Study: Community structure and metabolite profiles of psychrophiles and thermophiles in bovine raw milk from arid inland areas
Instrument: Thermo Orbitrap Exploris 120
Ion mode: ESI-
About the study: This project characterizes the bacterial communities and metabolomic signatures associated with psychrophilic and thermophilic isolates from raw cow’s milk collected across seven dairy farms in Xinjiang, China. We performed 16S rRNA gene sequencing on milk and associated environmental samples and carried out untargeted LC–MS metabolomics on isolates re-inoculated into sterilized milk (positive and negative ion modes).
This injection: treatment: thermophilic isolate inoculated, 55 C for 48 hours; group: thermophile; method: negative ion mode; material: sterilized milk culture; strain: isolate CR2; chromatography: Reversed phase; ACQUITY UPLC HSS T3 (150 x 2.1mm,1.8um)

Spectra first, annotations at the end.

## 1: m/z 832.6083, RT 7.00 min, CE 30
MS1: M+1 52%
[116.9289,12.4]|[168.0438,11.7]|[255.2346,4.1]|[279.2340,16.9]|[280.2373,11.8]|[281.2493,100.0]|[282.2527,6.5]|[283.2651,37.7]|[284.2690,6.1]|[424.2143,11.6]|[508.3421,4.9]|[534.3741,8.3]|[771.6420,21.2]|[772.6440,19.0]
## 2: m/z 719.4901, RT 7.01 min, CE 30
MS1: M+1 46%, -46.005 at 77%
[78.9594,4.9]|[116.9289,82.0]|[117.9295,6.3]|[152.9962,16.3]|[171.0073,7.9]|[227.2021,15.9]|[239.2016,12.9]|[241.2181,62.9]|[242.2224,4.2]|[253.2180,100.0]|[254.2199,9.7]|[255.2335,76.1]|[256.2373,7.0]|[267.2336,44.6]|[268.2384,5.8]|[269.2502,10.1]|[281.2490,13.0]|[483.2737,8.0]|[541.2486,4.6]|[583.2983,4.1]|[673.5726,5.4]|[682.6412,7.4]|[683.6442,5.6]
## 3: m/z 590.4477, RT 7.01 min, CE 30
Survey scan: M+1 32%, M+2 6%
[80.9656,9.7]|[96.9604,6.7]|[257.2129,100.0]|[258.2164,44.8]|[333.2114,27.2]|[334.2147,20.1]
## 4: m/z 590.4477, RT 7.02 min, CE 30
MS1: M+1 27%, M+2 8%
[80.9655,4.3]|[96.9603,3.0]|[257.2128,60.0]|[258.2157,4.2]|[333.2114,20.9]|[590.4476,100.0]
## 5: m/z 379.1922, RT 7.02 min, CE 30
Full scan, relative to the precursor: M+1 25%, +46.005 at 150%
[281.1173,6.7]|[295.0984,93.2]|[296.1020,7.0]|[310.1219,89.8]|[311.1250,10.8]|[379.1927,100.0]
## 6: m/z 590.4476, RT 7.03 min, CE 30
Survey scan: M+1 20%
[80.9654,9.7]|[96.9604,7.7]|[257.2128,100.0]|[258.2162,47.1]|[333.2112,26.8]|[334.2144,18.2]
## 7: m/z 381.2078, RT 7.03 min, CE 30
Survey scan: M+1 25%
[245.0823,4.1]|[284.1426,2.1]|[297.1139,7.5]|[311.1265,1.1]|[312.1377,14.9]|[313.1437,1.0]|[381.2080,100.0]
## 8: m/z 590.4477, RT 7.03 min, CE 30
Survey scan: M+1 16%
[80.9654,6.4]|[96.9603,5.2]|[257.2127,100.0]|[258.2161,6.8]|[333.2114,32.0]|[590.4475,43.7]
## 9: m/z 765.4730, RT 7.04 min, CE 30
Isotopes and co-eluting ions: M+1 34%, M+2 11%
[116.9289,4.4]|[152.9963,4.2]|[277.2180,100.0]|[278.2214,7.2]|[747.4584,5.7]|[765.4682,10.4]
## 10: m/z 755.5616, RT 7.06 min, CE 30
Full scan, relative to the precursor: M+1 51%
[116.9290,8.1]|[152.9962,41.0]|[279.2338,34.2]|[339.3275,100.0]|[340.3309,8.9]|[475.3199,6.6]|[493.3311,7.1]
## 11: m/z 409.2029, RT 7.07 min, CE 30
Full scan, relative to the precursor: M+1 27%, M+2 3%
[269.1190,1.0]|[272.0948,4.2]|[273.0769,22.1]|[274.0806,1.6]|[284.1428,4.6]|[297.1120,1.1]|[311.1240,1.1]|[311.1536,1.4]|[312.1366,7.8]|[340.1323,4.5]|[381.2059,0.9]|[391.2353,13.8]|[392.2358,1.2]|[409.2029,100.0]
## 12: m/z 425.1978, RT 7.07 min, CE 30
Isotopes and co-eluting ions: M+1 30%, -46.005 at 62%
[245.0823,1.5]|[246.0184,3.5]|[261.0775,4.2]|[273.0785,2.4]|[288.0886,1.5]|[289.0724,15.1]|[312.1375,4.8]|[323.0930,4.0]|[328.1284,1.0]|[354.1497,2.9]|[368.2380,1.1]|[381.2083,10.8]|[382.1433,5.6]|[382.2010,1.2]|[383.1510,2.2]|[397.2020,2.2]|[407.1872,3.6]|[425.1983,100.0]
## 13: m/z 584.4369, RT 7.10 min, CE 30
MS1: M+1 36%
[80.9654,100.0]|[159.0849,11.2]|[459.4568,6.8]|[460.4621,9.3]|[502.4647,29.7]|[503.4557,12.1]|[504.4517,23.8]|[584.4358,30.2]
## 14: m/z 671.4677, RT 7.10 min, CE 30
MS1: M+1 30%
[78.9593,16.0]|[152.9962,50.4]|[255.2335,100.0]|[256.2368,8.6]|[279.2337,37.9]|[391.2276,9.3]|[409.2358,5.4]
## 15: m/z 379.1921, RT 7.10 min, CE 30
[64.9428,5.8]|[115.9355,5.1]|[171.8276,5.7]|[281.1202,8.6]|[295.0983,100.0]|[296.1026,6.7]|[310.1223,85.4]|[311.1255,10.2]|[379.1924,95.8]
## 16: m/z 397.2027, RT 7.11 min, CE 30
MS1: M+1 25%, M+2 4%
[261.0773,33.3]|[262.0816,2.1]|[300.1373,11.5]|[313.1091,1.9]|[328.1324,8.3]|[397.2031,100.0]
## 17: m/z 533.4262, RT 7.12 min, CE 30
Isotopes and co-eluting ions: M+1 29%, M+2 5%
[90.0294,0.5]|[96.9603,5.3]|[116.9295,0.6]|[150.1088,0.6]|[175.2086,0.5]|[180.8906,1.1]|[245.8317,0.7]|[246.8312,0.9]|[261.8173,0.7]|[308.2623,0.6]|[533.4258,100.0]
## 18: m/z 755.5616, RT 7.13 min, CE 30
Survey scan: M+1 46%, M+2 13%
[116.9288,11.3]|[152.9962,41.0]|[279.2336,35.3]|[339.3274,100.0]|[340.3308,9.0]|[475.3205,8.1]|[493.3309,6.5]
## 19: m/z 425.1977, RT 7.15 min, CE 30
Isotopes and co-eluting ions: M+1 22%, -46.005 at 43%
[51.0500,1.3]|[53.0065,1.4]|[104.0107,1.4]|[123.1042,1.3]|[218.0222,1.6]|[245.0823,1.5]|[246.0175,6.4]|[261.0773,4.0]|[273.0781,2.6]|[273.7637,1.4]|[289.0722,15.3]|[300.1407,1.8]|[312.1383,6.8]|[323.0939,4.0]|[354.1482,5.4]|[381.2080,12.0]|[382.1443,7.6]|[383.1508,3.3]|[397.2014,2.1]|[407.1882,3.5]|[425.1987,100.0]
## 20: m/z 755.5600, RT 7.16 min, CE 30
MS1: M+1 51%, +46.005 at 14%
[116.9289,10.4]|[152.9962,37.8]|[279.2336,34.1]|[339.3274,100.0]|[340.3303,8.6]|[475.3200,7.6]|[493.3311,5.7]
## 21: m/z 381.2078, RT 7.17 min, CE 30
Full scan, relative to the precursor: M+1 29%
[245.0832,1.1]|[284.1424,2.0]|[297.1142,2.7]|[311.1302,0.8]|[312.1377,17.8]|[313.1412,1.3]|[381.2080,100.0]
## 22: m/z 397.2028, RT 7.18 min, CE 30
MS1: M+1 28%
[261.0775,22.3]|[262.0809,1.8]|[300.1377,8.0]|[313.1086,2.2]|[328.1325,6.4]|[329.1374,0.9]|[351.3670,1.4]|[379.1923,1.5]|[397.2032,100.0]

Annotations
1 (832.6083): [M+HCOO]- of PC 36:1, C44H86NO8P.
Peak assignments: m/z 168.0438 C4H11NO4P-; m/z 279.2340 C18H31O2-; m/z 281.2493 C18H33O2-; m/z 283.2651 C18H35O2-; m/z 508.3421 C25H51NO7P-
2 (719.4901): PG 32:1, C38H73O10P, [M-H]-; phosphatidylglycerol (or its isomer BMP) by its class-specific fragments.
Peak assignments: m/z 78.9594 O3P-; m/z 152.9962 C3H6O5P-; m/z 171.0073 C3H8O6P-; m/z 227.2021 C14H27O2-; m/z 239.2016 C15H27O2-; m/z 241.2181 C15H29O2-; m/z 253.2180 C16H29O2-; m/z 255.2335 C16H31O2-; m/z 267.2336 C17H31O2-; m/z 269.2502 C17H33O2-; m/z 281.2490 C18H33O2-; m/z 483.2737 C22H44O9P-
3 (590.4477): Ion C32H64NO6S-, likely [M-H]- of C32H65NO6S; structure open. Class: Fatty Acyls. Confidence 0.94.
Ranked candidates for C32H65NO6S [M-H]-: CC(C)CCCCCCCCCCCC(O)C(CS(=O)(=O)O)NC(=O)C(O)CCCCCCCCCCC(C)C, p=0.46; CCCCCCCCCCCCCCC(O)C(CS(=O)(=O)O)NC(=O)C(O)CCCCCCCCCCCCC, p=0.22; none of these, p=0.32
Peak assignments: m/z 80.9656 HO3S-; m/z 96.9604 HO4S-; m/z 257.2129 C15H29O3-; m/z 333.2114 C17H33O4S-
4 (590.4477): Ion formula C32H64NO6S-; adduct and structure open. Class: Fatty Acyls.
Peak assignments: m/z 80.9655 HO3S-; m/z 96.9603 HO4S-; m/z 257.2128 C15H29O3-; m/z 333.2114 C17H33O4S-; m/z 590.4476 C32H64NO6S- precursor
5 (379.1922): Ion C24H27O4-, likely [M-H]- of C24H28O4; structure open.
Ranked candidates for C24H28O4 [M-H]-: CC(C)=CCC1(CC=C(C)C)C(O)=C(C)C(=O)C(C(=O)c2ccccc2)=C1O, p=0.10; CC(C)=CCC12CC(C)C(C)(C)C(C(=O)C(=C(O)c3ccccc3)C1=O)C2=O, p=0.08; Ponfolin, C=CC(C)(C)Oc1c2c(c(C(C)(C)C=C)c3oc(=O)ccc13)OC(C)(C)C=C2, p=0.06; COC1=C2C(=O)CCC(CC=C(C)C)(CC=C(C)COc3ccccc31)C2=O, p=0.05; none of these, p=0.71
Peak assignments: m/z 295.0984 C18H15O4- (C6H12 lost); m/z 310.1219 C19H18O4-•; m/z 379.1927 C24H27O4- precursor
6 (590.4476): Ion C32H64NO6S-, likely [M-H]- of C32H65NO6S; structure open. Class: Fatty Acyls.
Ranked candidates for C32H65NO6S [M-H]-: CC(C)CCCCCCCCCCCC(O)C(CS(=O)(=O)O)NC(=O)C(O)CCCCCCCCCCC(C)C, p=0.46; CCCCCCCCCCCCCCC(O)C(CS(=O)(=O)O)NC(=O)C(O)CCCCCCCCCCCCC, p=0.22; none of these, p=0.32
Peak assignments: m/z 80.9654 HO3S-; m/z 96.9604 HO4S-; m/z 257.2128 C15H29O3-; m/z 333.2112 C17H33O4S-
7 (381.2078): Ion formula C24H29O4-; adduct and structure open.
Peak assignments: m/z 245.0823 C14H13O4-; m/z 284.1426 C18H20O3-•; m/z 297.1139 C18H17O4- (C6H12 lost); m/z 312.1377 C19H20O4-•; m/z 381.2080 C24H29O4- precursor
8 (590.4477): Ion C32H64NO6S-, likely [M-H]- of C32H65NO6S; structure open. Class: Fatty Acyls. Confidence 0.96.
Ranked candidates for C32H65NO6S [M-H]-: CC(C)CCCCCCCCCCCC(O)C(CS(=O)(=O)O)NC(=O)C(O)CCCCCCCCCCC(C)C, p=0.46; CCCCCCCCCCCCCCC(O)C(CS(=O)(=O)O)NC(=O)C(O)CCCCCCCCCCCCC, p=0.22; none of these, p=0.32
Peak assignments: m/z 80.9654 HO3S-; m/z 96.9603 HO4S-; m/z 257.2127 C15H29O3-; m/z 333.2114 C17H33O4S-; m/z 590.4475 C32H64NO6S- precursor
9 (765.4730): Level 3: PG 18:3_18:3 | C42H71O10P | [M-H]-. Chain lengths come from the fragments; sn-positions and double-bond positions are open.
Peak assignments: m/z 152.9963 C3H6O5P-; m/z 277.2180 C18H29O2-; m/z 765.4682 C42H70O10P- precursor
10 (755.5616): Lipid: PA 18:2_22:0 (C43H81O8P, [M-H]-).
Peak assignments: m/z 152.9962 C3H6O5P-; m/z 279.2338 C18H31O2-; m/z 339.3275 C22H43O2-; m/z 475.3199 C25H48O6P-; m/z 493.3311 C25H50O7P-
11 (409.2029): Ion C25H29O5-, likely [M-H]- of C25H30O5; structure open.
Ranked candidates for C25H30O5 [M-H]-: CC(C)=CCC1C(C)=CCC2(C)C(=O)c3c(c(C=O)c(O)c(O)c3C(C)C)C(=O)C12, p=0.14; Heliocide H4, CC(C)=CCC1C(C)=CCC2C(=O)c3c(C=O)c(O)c(O)c(C(C)C)c3C(=O)C21C, p=0.09; CC(C)=CCCC1=CCC2(C)C(=O)c3c(c(C=O)c(O)c(O)c3C(C)C)C(=O)C2C1, p=0.09; CC(C)=CCCC1=CCC2C(=O)c3c(C=O)c(O)c(O)c(C(C)C)c3C(=O)C2(C)C1, p=0.09; none of these, p=0.59
Peak assignments: m/z 269.1190 C17H17O3-; m/z 273.0769 C15H13O5-; m/z 284.1428 C18H20O3-•; m/z 312.1366 C19H20O4-•; m/z 340.1323 C20H20O5-•; m/z 409.2029 C25H29O5- precursor
12 (425.1978): Ion formula C25H29O6-; adduct and structure open. Confidence 1.00.
Peak assignments: m/z 245.0823 C14H13O4-; m/z 261.0775 C14H13O5-; m/z 273.0785 C15H13O5-; m/z 289.0724 C15H13O6-; m/z 312.1375 C19H20O4-•; m/z 323.0930 C19H15O5-; m/z 381.2083 C24H29O4- (CO2 lost); m/z 382.1433 C22H22O6-•; m/z 383.1510 C22H23O6- (C3H6 lost); m/z 397.2020 C24H29O5- (CO lost); m/z 407.1872 C25H27O5- (H2O lost); m/z 425.1983 C25H29O6- precursor
13 (584.4369): Ion formula C33H62NO5S-; adduct and structure open. Class: Fatty Acyls. Another ion of the same compound would help confirm this. Confidence 0.92.
Peak assignments: m/z 80.9654 HO3S-; m/z 159.0849 C8H15OS-; m/z 459.4568 C32H59O-; m/z 502.4647 C33H60NO2- (H2O3S lost); m/z 584.4358 C33H62NO5S- precursor
14 (671.4677): Lipid: PA 16:0_18:2 (C37H69O8P, [M-H]-).
Peak assignments: m/z 78.9593 O3P-; m/z 152.9962 C3H6O5P-; m/z 255.2335 C16H31O2-; m/z 279.2337 C18H31O2-; m/z 391.2276 C19H36O6P-; m/z 409.2358 C19H38O7P-
15 (379.1921): Ion C24H27O4-, likely [M-H]- of C24H28O4; structure open.
Ranked candidates for C24H28O4 [M-H]-: CC(C)=CCC1(CC=C(C)C)C(O)=C(C)C(=O)C(C(=O)c2ccccc2)=C1O, p=0.10; CC(C)=CCC12CC(C)C(C)(C)C(C(=O)C(=C(O)c3ccccc3)C1=O)C2=O, p=0.08; Ponfolin, C=CC(C)(C)Oc1c2c(c(C(C)(C)C=C)c3oc(=O)ccc13)OC(C)(C)C=C2, p=0.06; COC1=C2C(=O)CCC(CC=C(C)C)(CC=C(C)COc3ccccc31)C2=O, p=0.05; none of these, p=0.71
Peak assignments: m/z 295.0983 C18H15O4- (C6H12 lost); m/z 310.1223 C19H18O4-•; m/z 379.1924 C24H27O4- precursor
16 (397.2027): Ion formula C24H29O5-; adduct and structure open.
Peak assignments: m/z 261.0773 C14H13O5-; m/z 300.1373 C18H20O4-•; m/z 313.1091 C18H17O5- (C6H12 lost); m/z 328.1324 C19H20O5-•; m/z 397.2031 C24H29O5- precursor
17 (533.4262): Not annotated.
18 (755.5616): [M-H]- of PA 18:2_22:0, C43H81O8P (rule-based lipid annotation).
Peak assignments: m/z 152.9962 C3H6O5P-; m/z 279.2336 C18H31O2-; m/z 339.3274 C22H43O2-; m/z 475.3205 C25H48O6P-; m/z 493.3309 C25H50O7P-
19 (425.1977): Ion formula C25H29O6-; adduct and structure open.
Peak assignments: m/z 218.0222 C11H6O5-•; m/z 245.0823 C14H13O4-; m/z 261.0773 C14H13O5-; m/z 273.0781 C15H13O5-; m/z 289.0722 C15H13O6-; m/z 312.1383 C19H20O4-•; m/z 323.0939 C19H15O5-; m/z 354.1482 C21H22O5-•; m/z 381.2080 C24H29O4- (CO2 lost); m/z 382.1443 C22H22O6-•; m/z 383.1508 C22H23O6- (C3H6 lost); m/z 407.1882 C25H27O5- (H2O lost); m/z 425.1987 C25H29O6- precursor
20 (755.5600): [M-H]- of PA 18:2_22:0, C43H81O8P (rule-based lipid annotation). Double-bond positions are not determined.
Peak assignments: m/z 152.9962 C3H6O5P-; m/z 279.2336 C18H31O2-; m/z 339.3274 C22H43O2-; m/z 475.3200 C25H48O6P-; m/z 493.3311 C25H50O7P-
21 (381.2078): Ion formula C24H29O4-; adduct and structure open.
Peak assignments: m/z 245.0832 C14H13O4-; m/z 284.1424 C18H20O3-•; m/z 297.1142 C18H17O4- (C6H12 lost); m/z 311.1302 C19H19O4- (C5H10 lost); m/z 312.1377 C19H20O4-•; m/z 381.2080 C24H29O4- precursor
22 (397.2028): Ion formula C24H29O5-; adduct and structure open. Confidence 0.92.
Peak assignments: m/z 261.0775 C14H13O5-; m/z 300.1377 C18H20O4-•; m/z 313.1086 C18H17O5- (C6H12 lost); m/z 328.1325 C19H20O5-•; m/z 379.1923 C24H27O4- (H2O lost); m/z 397.2032 C24H29O5- precursor
